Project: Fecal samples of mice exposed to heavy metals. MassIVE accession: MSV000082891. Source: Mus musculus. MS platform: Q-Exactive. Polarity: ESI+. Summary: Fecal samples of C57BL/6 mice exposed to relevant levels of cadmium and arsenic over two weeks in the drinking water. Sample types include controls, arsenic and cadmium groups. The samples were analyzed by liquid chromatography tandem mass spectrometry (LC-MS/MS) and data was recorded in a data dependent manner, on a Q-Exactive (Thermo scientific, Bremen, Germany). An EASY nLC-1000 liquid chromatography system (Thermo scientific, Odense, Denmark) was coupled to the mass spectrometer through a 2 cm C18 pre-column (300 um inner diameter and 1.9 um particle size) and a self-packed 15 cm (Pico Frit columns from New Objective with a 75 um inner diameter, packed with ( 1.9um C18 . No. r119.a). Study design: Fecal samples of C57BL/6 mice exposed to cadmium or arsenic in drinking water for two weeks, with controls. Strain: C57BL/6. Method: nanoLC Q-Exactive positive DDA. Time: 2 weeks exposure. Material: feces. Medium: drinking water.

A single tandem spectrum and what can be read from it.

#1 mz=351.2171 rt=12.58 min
strong (>30%): 85.066 [C5H9O+] 95.050 [C6H7O+] 95.086 [C7H11+] 107.086 [C8H11+] 109.065 [C7H9O+] 287.201 [C19H27O2+ (CH2O2 + H2O lost)] 351.216 [C20H31O5+ precursor]
medium (5-30%): 81.071 [C6H9+] 93.071 [C7H9+] 105.071 [C8H9+] 109.102 [C8H13+] 119.086 [C9H11+] 121.065 [C8H9O+] 121.102 [C9H13+] 123.081 [C8H11O+] 133.102 [C10H13+] 137.097 [C9H13O+] 139.076 [C8H11O2+] 165.091 [C10H13O2+] 167.071 [C9H11O3+] 233.129 291.134

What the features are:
1 (351.2171): Composition C20H31O5+; not identified further. (p = 0.98)
